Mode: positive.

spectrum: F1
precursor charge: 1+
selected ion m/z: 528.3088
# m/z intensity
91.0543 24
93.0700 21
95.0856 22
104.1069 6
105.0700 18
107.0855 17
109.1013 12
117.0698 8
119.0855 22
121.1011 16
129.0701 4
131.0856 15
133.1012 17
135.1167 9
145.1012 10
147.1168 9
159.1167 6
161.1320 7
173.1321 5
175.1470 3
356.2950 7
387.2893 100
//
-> Main product ions: 387.2893 C25H39O3+, 95.0856 C7H11+, 91.0543 C7H7+. Lipid: LPE 22:5 (C27H46NO7P, [M+H]+). RT = 15.3 min

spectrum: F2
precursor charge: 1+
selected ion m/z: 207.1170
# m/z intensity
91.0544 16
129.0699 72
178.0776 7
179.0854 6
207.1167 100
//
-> Composition C16H15+; not identified further. Estimated probability 1.00. RT = 15.4 min

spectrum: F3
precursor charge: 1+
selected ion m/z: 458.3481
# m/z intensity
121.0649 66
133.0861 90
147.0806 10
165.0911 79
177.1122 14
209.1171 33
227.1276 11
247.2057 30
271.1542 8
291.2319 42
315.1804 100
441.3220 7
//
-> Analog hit: MG 18:3 | [M+NH4]+ | delta +88.0524 | +C4H8O2. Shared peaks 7, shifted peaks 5. Ion C25H48NO6+, neutral C25H44O6. The link is tentative. RT = 15.4 min

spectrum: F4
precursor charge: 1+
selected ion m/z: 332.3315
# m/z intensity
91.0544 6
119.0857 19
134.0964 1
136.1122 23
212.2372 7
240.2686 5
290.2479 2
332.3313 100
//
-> Composition C23H42N+; not identified further. Estimated probability 1.00. RT = 15.6 min

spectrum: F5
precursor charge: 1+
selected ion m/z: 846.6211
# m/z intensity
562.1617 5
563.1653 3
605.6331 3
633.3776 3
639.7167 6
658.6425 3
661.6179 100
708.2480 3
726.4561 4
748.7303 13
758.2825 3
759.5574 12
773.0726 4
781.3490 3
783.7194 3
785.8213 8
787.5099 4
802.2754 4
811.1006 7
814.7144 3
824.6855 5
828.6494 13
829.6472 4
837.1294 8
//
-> [M+H]+ of PS 40:1, C46H88NO10P (rule-based lipid annotation). Sum composition; the individual chains are not resolved. RT = 16.9 min

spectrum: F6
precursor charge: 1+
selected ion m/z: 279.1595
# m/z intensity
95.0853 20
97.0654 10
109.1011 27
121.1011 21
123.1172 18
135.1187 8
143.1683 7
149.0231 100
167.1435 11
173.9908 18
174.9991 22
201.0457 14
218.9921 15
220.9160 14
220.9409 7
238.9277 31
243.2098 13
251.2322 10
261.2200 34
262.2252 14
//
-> Main product ions: 149.0231 C8H5O3+, 121.1011 C9H13+, 109.1011 C8H13+. C16H23O4+; most likely C16H22O4 as [M+H]+. No structure assigned. Estimated probability 0.95. RT = 16.9 min.
Ranked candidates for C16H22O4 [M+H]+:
  0.30 Dibutyl phthalate, CCCCOC(=O)c1ccccc1C(=O)OCCCC
  0.05 Diisobutyl phthalate, CC(C)COC(=O)c1ccccc1C(=O)OCC(C)C
  0.03 Octyl hydrogen phthalate, CCCCCCCCOC(=O)c1ccccc1C(=O)O
  0.62 other

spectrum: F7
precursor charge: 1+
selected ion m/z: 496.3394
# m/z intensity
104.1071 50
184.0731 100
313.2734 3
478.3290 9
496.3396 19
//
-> [M+H]+ of LPC 16:0, C24H50NO7P (rule-based lipid annotation). Branching and the place of the chain on the backbone are not determined. RT = 17.2 min

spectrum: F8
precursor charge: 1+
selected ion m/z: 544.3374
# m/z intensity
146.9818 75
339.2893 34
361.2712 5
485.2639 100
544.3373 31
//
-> C26H52NNaO7P+; most likely C26H52NO7P as [M+Na]+. No structure assigned. Estimated probability 0.99. RT = 17.4 min

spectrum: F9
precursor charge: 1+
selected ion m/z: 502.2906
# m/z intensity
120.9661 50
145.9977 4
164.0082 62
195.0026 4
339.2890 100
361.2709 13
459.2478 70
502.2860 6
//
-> Main product ions: 459.2478 C21H41NaO7P+, 361.2709 C21H38NaO3+, 339.2890 C21H39O3+, 164.0082 C2H8NNaO4P+. Level 3: C23H46NO7P | [M+Na]+ | LPE 18:1 or isomer. RT = 17.9 min

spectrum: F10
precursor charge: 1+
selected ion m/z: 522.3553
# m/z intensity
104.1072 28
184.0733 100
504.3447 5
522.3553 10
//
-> Main product ions: 504.3447 C26H51NO6P+, 184.0733 C5H15NO4P+, 104.1072 C5H14NO+. [M+H]+ of LPC 18:1, C26H52NO7P (rule-based lipid annotation). RT = 18.1 min

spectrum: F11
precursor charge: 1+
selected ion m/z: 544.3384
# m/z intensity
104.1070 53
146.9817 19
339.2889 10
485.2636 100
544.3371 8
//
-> C26H52NO7P, seen as [M+Na]+: LPC 18:1. The chain is known only by its carbons and double bonds. RT = 18.4 min

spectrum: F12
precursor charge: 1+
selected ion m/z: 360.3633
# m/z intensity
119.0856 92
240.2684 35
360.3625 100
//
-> Fragments: 240.2684 C16H34N+, 119.0856 C9H11+. Composition C25H46N+; not identified further. Estimated probability 1.00. RT = 19.1 min

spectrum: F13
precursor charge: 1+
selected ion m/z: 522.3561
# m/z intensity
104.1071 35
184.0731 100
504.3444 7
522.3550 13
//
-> LPC 18:1, C26H52NO7P, [M+H]+; lysophosphatidylcholine by its class-specific fragments. Double-bond position and branching are not determined. RT = 19.2 min

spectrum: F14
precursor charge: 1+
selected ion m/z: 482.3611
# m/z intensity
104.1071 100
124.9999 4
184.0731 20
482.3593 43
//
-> Lipid LPC O-16:0 (C24H52NO6P, [M+H]+), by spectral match. Ambiguous: PC O-16:0 fits too. RT = 19.6 min

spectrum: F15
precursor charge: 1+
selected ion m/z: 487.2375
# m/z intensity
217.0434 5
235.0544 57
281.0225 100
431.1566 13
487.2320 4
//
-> No confident match or formula. RT = 19.6 min

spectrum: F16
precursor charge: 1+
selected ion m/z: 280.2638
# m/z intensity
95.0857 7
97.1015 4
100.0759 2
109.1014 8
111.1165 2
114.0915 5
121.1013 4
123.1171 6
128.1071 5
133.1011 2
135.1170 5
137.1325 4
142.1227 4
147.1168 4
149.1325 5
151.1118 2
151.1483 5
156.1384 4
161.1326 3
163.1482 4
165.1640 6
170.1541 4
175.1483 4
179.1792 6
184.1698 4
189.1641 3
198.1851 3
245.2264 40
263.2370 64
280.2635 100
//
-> Assigned ions: 263.2370 C18H31O+, 245.2264 C18H29+. Composition C18H34NO+; not identified further. Estimated probability 1.00. RT = 19.6 min

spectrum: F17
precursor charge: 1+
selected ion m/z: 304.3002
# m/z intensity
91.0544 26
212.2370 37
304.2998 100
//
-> Benzododecinium, CCCCCCCCCCCC[N+](C)(C)Cc1ccccc1 or a close isomer (C21H38N, [M]+). Estimated probability 0.96. RT = 19.8 min.
Ranked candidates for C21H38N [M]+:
  0.49 Benzododecinium, CCCCCCCCCCCC[N+](C)(C)Cc1ccccc1
  0.51 other

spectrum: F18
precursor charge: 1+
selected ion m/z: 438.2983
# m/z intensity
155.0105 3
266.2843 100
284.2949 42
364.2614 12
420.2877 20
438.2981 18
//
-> Assigned ions: 284.2949 C18H38NO+, 266.2843 C18H36N+. LPE O-16:1, C21H44NO6P, [M+H]+ (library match). Double-bond position and branching are not determined. RT = 19.8 min

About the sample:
Source: Homo sapiens
Acquired on: LTQ Orbitrap Velos
Sample: strain: Calu-3; time: 12 h; method: lipidomics LC-MS/MS, positive mode, C18 column, LTQ Orbitrap Velos; extract: MPLEx chloroform/methanol, organic phase (lipids); material: cultured lung cells, lipid extract; treatment: mock infection
Data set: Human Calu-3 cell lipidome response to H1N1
